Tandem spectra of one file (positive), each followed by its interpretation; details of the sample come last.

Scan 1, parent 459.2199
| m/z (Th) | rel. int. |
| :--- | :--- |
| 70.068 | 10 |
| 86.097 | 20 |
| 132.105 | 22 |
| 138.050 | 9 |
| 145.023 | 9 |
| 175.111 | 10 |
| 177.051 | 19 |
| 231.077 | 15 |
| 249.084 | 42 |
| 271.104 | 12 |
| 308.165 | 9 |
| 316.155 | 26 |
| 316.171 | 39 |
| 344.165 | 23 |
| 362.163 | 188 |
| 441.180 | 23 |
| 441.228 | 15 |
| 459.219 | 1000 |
Likely formula C21H32N4O6 ([M+Na]+, ion C21H32N4NaO6+). Likely class: Polypeptides. This ion alone may not settle the call. (p = 0.92). Elutes at 11.1 min.
Annotated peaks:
  86.097 C5H12N+
  145.023 C2H6N2NaO4+
  175.111 C12H15O+
  308.165 C20H22NO2+
  459.219 C21H32N4NaO6+ (precursor)

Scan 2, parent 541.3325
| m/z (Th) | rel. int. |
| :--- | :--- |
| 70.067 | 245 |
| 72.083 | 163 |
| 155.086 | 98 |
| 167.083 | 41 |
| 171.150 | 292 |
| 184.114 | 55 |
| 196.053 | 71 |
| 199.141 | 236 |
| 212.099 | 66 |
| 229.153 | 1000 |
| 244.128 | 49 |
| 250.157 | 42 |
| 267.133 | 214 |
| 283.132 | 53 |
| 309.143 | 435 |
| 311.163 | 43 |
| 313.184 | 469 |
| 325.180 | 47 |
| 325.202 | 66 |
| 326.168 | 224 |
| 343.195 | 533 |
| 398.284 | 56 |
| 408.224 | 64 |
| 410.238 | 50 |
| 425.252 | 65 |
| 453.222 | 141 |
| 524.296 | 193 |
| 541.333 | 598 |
Likely formula C25H44N6O7 ([M+H]+, ion C25H45N6O7+). (p = 0.97). Elutes at 10.9 min.
Annotated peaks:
  155.086 C12H11+
  167.083 C8H11N2O2+
  171.150 C9H19N2O+
  267.133 C13H19N2O4+
  311.163 C15H23N2O5+
  313.184 C9H25N6O6+
  325.202 C18H29O5+
  326.168 C10H24N5O7+
  343.195 C10H27N6O7+
  398.284 C17H40N3O7+
  408.224 C19H30N5O5+
  410.238 C19H32N5O5+
  453.222 C20H31N5O7+•
  541.333 C25H45N6O7+ (precursor)

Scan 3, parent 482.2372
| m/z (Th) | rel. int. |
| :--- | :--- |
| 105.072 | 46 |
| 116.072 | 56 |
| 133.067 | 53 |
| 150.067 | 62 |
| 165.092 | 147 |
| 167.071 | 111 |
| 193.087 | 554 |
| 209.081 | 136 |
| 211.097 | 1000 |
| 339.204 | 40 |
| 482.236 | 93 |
Likely formula C24H32O9 ([M+NH4]+, ion C24H36NO9+). (p = 0.97). Elutes at 11.1 min.
Annotated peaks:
  165.092 C10H13O2+
  167.071 C9H11O3+
  193.087 C11H13O3+
  209.081 C11H13O4+
  211.097 C11H15O4+
  482.236 C24H36NO9+ (precursor)

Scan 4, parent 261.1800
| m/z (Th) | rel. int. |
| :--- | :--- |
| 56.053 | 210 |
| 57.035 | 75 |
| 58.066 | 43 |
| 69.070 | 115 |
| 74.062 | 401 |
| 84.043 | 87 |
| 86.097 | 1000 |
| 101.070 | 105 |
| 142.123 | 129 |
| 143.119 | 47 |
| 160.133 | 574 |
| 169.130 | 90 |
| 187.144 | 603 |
Likely formula C12H24N2O4 ([M+H]+, ion C12H25N2O4+). Likely class: Carboxylic acids and derivatives. (p = 0.99). Elutes at 10.8 min.
Annotated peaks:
  58.066 C3H8N+
  69.070 C5H9+
  86.097 C5H12N+
  101.070 C4H9N2O+
  142.123 C8H16NO+
  160.133 C8H18NO2+
  187.144 C9H19N2O2+
Ranked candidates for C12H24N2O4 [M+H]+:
  CCOC(=O)C(NC(=O)C(N)C(C)O)C(C)CC (in silico) 19%
  something else 81%

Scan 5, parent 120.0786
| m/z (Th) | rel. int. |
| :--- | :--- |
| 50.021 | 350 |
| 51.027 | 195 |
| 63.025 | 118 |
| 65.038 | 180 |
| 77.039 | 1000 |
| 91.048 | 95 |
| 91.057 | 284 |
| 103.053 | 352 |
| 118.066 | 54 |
The ion is C8H10N+. (p = 0.92). Elutes at 10.9 min.
Annotated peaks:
  65.038 C5H5+
  77.039 C6H5+
  103.053 C8H7+

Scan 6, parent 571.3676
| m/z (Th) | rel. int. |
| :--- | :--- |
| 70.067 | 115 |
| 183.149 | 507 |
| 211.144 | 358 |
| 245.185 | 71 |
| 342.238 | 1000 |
Likely formula C28H50N4O8 ([M+H]+, ion C28H51N4O8+). (p = 0.96). Elutes at 10.8 min.
Annotated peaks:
  183.149 C10H19N2O+
  211.144 C11H19N2O2+
  245.185 C12H25N2O3+
  342.238 C17H32N3O4+

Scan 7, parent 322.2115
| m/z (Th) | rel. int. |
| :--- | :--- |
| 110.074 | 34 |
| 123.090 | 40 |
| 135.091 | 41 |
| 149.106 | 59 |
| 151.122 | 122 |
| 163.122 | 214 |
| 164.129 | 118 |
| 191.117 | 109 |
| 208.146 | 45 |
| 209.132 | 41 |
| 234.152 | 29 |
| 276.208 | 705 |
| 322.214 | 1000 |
The ion is C17H28N3O3+. (p = 0.95). Elutes at 11.1 min.
Annotated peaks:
  149.106 C9H13N2+
  151.122 C9H15N2+
  163.122 C10H15N2+
  164.129 C7H18NO3+
  191.117 C11H15N2O+
  209.132 C16H17+
  276.208 C16H26N3O+
  322.214 C17H28N3O3+ (precursor)

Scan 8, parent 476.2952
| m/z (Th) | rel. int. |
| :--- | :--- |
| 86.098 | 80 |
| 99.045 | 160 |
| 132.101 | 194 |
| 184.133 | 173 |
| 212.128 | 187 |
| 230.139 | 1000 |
Likely formula C11H19NO4 ([2M+NH4]+, ion C22H42N3O8+). This ion alone may not settle the call. (p = 0.93). Elutes at 10.8 min.
Annotated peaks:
  99.045 C5H7O2+
  132.101 C6H14NO2+
  184.133 C10H18NO2+
  212.128 C11H18NO3+
  230.139 C11H20NO4+

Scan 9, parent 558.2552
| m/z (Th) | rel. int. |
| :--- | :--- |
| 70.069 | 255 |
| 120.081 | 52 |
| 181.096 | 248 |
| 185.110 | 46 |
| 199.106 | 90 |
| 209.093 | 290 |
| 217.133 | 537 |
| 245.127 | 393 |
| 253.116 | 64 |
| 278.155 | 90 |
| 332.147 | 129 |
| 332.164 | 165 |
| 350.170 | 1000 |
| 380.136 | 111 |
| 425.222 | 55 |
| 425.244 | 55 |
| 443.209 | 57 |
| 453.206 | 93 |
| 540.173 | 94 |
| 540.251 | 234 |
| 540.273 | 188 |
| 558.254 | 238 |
Likely formula C27H35N5O8 ([M+H]+, ion C27H36N5O8+). Likely class: Polypeptides. (p = 0.92). Elutes at 11.1 min.
Annotated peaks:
  120.081 C8H10N+
  209.093 C10H13N2O3+
  217.133 C13H17N2O+
  278.155 C19H20NO+
  332.147 C13H22N3O7+
  332.164 C22H22NO2+
  425.244 C25H33N2O4+
  453.206 C25H29N2O6+
  558.254 C27H36N5O8+ (precursor)
Ranked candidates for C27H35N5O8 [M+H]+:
  O=C1CCC(C(=O)N2CCCC2C(=O)N2CCCC2C(=O)NC(Cc2ccccc2)C(=O)NC(CO)C(=O)O)N1 (in silico) 10%
  something else 90%

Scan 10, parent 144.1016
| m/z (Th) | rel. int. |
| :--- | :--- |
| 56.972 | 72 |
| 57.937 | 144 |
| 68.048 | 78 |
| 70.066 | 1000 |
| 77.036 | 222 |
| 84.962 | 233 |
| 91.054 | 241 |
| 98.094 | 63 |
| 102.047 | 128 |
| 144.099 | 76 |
The ion is C7H14NO2+. (p = 0.96). Elutes at 11.0 min.
Annotated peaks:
  68.048 C4H6N+
  70.066 C4H8N+
  91.054 C7H7+

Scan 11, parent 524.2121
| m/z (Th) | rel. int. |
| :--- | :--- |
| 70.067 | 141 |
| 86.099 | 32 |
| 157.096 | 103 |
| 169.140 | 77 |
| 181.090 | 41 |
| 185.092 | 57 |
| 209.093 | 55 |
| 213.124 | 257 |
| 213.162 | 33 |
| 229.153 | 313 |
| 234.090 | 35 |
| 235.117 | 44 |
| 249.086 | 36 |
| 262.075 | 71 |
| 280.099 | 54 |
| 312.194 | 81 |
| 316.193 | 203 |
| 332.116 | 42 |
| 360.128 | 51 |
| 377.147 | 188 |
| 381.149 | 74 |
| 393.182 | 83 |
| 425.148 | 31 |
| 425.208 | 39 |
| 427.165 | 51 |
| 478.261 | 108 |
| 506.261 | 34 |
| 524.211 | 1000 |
Likely formula C24H31N5O7 ([M+Na]+, ion C24H31N5NaO7+). This ion alone may not settle the call. (p = 0.91). Elutes at 11.0 min.
Annotated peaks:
  181.090 C13H11N+•
  185.092 C8H13N2O3+
  229.153 C9H22N2NaO3+
  262.075 C5H13N5NaO6+
  316.193 C19H26NO3+
  381.149 C15H24N3NaO7+•
  393.182 C23H25N2O4+
  425.148 C21H21N4O6+
  425.208 C22H30N2NaO5+
  524.211 C24H31N5NaO7+ (precursor)

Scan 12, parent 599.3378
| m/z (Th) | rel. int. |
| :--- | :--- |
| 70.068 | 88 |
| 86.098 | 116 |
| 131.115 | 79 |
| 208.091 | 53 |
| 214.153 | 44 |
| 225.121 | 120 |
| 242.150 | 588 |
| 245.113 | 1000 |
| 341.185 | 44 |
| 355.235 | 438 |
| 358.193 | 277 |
Likely formula C27H46N6O9 ([M+H]+, ion C27H47N6O9+). Likely class: Polypeptides. (p = 0.98). Elutes at 11.0 min.
Annotated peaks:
  86.098 C5H12N+
  225.121 C6H17N4O5+
  242.150 C11H20N3O3+
  245.113 C10H17N2O5+
  358.193 C11H28N5O8+

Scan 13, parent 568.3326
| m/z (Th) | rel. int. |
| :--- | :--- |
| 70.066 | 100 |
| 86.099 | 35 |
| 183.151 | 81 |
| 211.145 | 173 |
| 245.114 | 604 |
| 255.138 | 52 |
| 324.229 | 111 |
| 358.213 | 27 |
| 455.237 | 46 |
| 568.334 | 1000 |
Likely formula C27H45N5O8 ([M+H]+, ion C27H46N5O8+). (p = 0.95). Elutes at 10.9 min.
Annotated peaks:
  70.066 C4H8N+
  211.145 C11H19N2O2+
  245.114 C10H17N2O5+
  255.138 C17H19O2+
  324.229 C17H30N3O3+
  358.213 C20H28N3O3+
  455.237 C22H35N2O8+
  568.334 C27H46N5O8+ (precursor)

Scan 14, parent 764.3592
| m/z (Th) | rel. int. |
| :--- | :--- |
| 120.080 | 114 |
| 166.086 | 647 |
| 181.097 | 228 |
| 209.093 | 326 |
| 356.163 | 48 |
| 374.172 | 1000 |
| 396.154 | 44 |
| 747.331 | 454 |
Likely formula C19H23N3O5 ([2M+NH4]+, ion C38H50N7O10+). This ion alone may not settle the call. (p = 0.90). Elutes at 10.9 min.
Annotated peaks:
  120.080 C8H10N+
  166.086 C9H12NO2+
  181.097 C9H13N2O2+
  209.093 C10H13N2O3+
  747.331 C38H47N6O10+

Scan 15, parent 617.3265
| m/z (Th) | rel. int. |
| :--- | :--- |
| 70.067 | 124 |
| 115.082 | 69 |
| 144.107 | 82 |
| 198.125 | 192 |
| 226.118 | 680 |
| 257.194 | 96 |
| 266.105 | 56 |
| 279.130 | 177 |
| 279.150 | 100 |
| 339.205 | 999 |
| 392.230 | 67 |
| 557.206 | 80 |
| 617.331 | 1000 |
Likely formula C30H44N6O8 ([M+H]+, ion C30H45N6O8+). (p = 0.96). Elutes at 11.0 min.
Annotated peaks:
  226.118 C10H16N3O3+
  266.105 C14H12N5O+
  279.130 C9H19N4O6+
  279.150 C18H19N2O+
  617.331 C30H45N6O8+ (precursor)

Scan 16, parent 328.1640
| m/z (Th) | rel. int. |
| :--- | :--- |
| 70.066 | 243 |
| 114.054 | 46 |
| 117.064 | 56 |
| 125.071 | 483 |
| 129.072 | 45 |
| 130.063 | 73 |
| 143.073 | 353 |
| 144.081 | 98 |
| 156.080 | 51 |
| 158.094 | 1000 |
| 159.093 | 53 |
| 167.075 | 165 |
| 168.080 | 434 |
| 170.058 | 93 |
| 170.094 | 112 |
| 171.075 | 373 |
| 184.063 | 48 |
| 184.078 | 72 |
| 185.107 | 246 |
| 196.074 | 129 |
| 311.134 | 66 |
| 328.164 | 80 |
Likely formula C18H21N3O3 ([M+H]+, ion C18H22N3O3+). (p = 0.97). Elutes at 10.8 min.
Annotated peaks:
  70.066 C4H8N+
  125.071 C6H9N2O+
  143.073 C10H9N+•
  144.081 C10H10N+
  168.080 C12H10N+
  185.107 C12H13N2+
  328.164 C18H22N3O3+ (precursor)
Ranked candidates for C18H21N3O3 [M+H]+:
  CC1NC(C(=O)N2CCCC2C(=O)O)Cc2c1[nH]c1ccccc21 (in silico) 17%
  something else 83%

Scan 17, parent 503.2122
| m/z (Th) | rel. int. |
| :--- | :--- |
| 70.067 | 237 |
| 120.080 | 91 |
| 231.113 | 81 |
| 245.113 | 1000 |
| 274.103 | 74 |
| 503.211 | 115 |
Likely formula C24H30N4O8 ([M+H]+, ion C24H31N4O8+). (p = 0.98). Elutes at 10.8 min.
Annotated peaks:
  120.080 C8H10N+
  231.113 C13H15N2O2+
  245.113 C10H17N2O5+
  274.103 C10H16N3O6+
  503.211 C24H31N4O8+ (precursor)
Ranked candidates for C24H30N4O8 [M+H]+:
  O=C(O)CCC(NC(=O)C1CCCN1C(=O)C(Cc1ccccc1)NC(=O)C1CCC(=O)N1)C(=O)O (in silico) 11%
  COC(=O)C(CC(=O)O)NC(=O)C1CCCN1C(=O)C(Cc1ccccc1)NC(=O)C1CCC(=O)N1 (in silico) 4%
  something else 85%

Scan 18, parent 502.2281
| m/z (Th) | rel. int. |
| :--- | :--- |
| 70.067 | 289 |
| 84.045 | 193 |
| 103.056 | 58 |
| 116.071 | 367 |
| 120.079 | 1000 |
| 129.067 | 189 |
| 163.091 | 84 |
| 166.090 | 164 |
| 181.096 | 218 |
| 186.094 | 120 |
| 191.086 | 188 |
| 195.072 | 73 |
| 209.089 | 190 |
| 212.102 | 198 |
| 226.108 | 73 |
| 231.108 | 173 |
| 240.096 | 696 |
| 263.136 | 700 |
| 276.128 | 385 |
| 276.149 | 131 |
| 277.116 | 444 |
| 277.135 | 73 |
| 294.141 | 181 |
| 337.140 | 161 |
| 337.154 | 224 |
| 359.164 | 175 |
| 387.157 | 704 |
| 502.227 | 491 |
Likely formula C24H31N5O7 ([M+H]+, ion C24H32N5O7+). (p = 0.92). Elutes at 11.1 min.
Annotated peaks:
  84.045 C4H6NO+
  116.071 C5H10NO2+
  129.067 C5H9N2O2+
  191.086 C15H11+
  195.072 C4H11N4O5+
  209.089 C5H13N4O5+
  212.102 C9H14N3O3+
  231.108 C8H15N4O4+
  263.136 C9H19N4O5+
  276.128 C18H16N2O+•
  276.149 C18H18N3+
  277.135 C18H17N2O+
  294.141 C9H20N5O6+
  337.140 C16H21N2O6+
  337.154 C20H21N2O3+
  359.164 C22H21N3O2+•
  387.157 C20H23N2O6+
  502.227 C24H32N5O7+ (precursor)
Ranked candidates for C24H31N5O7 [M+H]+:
  NC(=O)CCC(NC(=O)C1CCC(=O)N1)C(=O)NC(Cc1ccccc1)C(=O)N1CCCC1C(=O)O (in silico) 17%
  something else 83%

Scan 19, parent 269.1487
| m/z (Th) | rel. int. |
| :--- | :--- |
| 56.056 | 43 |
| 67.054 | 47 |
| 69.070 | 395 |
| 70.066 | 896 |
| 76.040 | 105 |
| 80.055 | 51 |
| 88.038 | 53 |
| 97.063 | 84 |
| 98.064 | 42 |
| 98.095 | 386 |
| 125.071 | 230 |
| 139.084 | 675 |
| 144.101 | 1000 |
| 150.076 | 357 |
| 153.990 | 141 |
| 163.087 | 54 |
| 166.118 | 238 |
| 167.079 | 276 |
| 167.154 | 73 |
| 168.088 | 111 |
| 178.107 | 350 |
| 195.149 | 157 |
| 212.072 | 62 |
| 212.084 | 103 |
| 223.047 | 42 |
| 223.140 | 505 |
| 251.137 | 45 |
Likely formula C13H20N2O4 ([M+H]+, ion C13H21N2O4+). (p = 0.95). Elutes at 10.9 min.
Annotated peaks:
  67.054 C5H7+
  69.070 C5H9+
  70.066 C4H8N+
  76.040 C2H6NO2+
  98.095 C6H12N+
  125.071 C6H9N2O+
  144.101 C7H14NO2+
  150.076 C5H12NO4+
  163.087 C9H11N2O+
  167.154 C10H19N2+
  168.088 C8H12N2O2+•
  178.107 C7H16NO4+
  195.149 C11H19N2O+

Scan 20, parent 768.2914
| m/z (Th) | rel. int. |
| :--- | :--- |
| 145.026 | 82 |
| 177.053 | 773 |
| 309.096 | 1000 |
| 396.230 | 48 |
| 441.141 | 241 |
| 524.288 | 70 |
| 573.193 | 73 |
Likely formula C32H46O20 ([M+NH4]+, ion C32H50NO20+). (p = 0.94). Elutes at 11.2 min.
Annotated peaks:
  309.096 C15H17O7+
  441.141 C20H25O11+
  524.288 C27H42NO9+

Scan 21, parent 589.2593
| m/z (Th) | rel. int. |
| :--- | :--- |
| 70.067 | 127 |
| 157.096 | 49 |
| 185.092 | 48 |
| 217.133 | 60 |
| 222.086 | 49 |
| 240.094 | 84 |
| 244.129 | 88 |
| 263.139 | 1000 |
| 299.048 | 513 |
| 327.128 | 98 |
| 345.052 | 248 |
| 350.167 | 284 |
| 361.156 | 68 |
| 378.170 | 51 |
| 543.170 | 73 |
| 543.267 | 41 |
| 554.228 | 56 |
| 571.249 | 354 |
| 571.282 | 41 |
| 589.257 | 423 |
Likely formula C27H36N6O9 ([M+H]+, ion C27H37N6O9+). (p = 0.98). Elutes at 10.8 min.
Annotated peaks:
  185.092 C8H13N2O3+
  217.133 C13H17N2O+
  240.094 C5H14N5O6+
  244.129 C10H18N3O4+
  263.139 C14H19N2O3+
  361.156 C22H21N2O3+
  554.228 C27H32N5O8+
  571.249 C27H35N6O8+
  589.257 C27H37N6O9+ (precursor)
Ranked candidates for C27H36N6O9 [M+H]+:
  NC(=O)CCC(NC(=O)C1CCC(=O)N1)C(=O)NC(CO)C(=O)N1CCCC1C(=O)NC(Cc1ccccc1)C(=O)O (in silico) 10%
  something else 90%

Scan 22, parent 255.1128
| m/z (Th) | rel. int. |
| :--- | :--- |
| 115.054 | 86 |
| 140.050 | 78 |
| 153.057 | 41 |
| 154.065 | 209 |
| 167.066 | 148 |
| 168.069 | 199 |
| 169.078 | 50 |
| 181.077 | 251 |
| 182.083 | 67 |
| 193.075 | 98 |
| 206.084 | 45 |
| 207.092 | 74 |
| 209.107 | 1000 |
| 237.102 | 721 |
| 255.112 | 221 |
Level 3: related to the [M+H]+ ion of 3-(9H-pyrido(3,4-b)indol-1-yl)propanoic acid, O=C(O)CCc1nccc2c1[nH]c1ccccc12, with +CH2 (+14.0157 Da). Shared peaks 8, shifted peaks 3. That gives C15H14N2O2 ([M+H]+). Reads as one more CH2 (methylated form or homolog). The scaffold is a hypothesis. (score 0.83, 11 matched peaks). Elutes at 10.9 min.
Annotated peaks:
  115.054 C9H7+
  140.050 C10H6N+
  154.065 C11H8N+
  169.078 C11H9N2+
  181.077 C12H9N2+
  193.075 C13H9N2+
  207.092 C14H11N2+
  209.107 C14H13N2+
  237.102 C15H13N2O+
  255.112 C15H15N2O2+ (precursor)

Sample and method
Source given for the study: vinegar
Instrument: Agilent 5977B,  TripleTOF5600
Material: commercial vinegar
Study: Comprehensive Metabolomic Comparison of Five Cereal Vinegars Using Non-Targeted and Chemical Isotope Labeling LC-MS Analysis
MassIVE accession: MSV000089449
